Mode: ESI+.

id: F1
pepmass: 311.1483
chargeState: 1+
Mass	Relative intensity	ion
69.0334	8	C4H5O+
79.0542	23	C6H7+
81.0333	8	C5H5O+
85.0281	9	C4H5O2+
91.0540	12	C7H7+
93.0699	100	C7H9+
95.0488	9	C6H7O+
107.0854	31	C8H11+
121.1011	93	C9H13+ (C7H10O6 lost)
149.0959	10	C10H13O+ (C6H10O5 lost)
Interpretation: Ion formula C16H23O6+; adduct and structure open. Elutes at 8.2 min.

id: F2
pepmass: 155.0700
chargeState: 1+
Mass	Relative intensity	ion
72.9370	22
77.0385	16	C6H5+ (C2H6O3 lost)
94.0366	7
95.0490	100	C6H7O+ (C2H4O2 lost)
96.0521	5
113.9636	53
123.0439	44	C7H7O2+ (CH4O lost)
126.0629	11
140.0469	6
155.0701	13	precursor
Interpretation: Ion formula C8H11O3+; adduct and structure open. Likely class: Phenols. Elutes at 8.3 min.

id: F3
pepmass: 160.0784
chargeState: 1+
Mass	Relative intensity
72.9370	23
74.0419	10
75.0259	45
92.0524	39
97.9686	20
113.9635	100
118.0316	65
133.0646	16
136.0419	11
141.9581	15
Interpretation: No annotation. Elutes at 7.5 min.

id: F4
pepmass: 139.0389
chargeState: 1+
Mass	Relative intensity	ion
56.9650	14
65.0387	32	C5H5+ (C2H2O3 lost)
93.0334	43	C6H5O+ (CH2O2 lost)
93.0699	6
95.0490	7	C6H7O+ (CO2 lost)
98.9612	10
111.0439	100	C6H7O2+ (CO lost)
112.0469	6
125.0232	21	C6H5O3+ (CH2 lost)
139.0388	40	precursor
Interpretation: Ion formula C7H7O3+; adduct and structure open. Elutes at 7.8 min.

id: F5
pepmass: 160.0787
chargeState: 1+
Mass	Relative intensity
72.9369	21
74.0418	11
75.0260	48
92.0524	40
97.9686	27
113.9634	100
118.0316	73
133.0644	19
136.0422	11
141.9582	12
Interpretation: No confident match or formula. Elutes at 7.7 min.

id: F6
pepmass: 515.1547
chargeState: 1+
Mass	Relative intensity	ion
123.0439	100	C7H7O2+
139.0389	17	C7H7O3+
163.0387	13	C9H7O3+
167.0701	90	C9H11O3+
179.0337	19	C9H7O4+
191.0338	9	C10H7O4+
191.0705	10	C11H11O3+
193.0856	26	C11H13O3+
209.0442	20	C10H9O5+
285.0753	11	C16H13O5+
Interpretation: Ion C26H27O11+, likely [M+H]+ of C26H26O11; structure open. Elutes at 8.0 min.

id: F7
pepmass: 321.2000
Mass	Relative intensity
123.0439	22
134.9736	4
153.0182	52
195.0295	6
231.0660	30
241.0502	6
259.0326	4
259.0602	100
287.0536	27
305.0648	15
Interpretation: No confident match or formula. Elutes at 7.4 min.

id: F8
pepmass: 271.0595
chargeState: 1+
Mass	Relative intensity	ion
165.0692	8	C13H9+ (C2H2O5 lost)
181.0486	14
183.0804	18	C13H11O+ (C2O4 lost)
197.0589	8	C13H9O2+ (C2H2O3 lost)
211.0755	23
215.0700	100	C13H11O3+ (C2O2 lost)
216.0727	8
225.0547	18	C14H9O3+ (CH2O2 lost)
243.0653	23	C14H11O4+ (CO lost)
271.0595	35	precursor
Interpretation: Ion formula C15H11O5+; adduct and structure open. Elutes at 8.2 min.

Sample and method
The study covers: Bacteria, Fungi
Instrument: Q Exactive Plus
Study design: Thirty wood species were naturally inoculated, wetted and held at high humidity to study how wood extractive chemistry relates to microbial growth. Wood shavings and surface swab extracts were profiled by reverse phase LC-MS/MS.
Extract: 50% methanol soak
Method: reverse phase LC-MS/MS, Q Exactive Plus
Material: wood shavings extract
Study: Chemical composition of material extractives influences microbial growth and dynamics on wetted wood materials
Keywords: metabolomics, built environment, wood
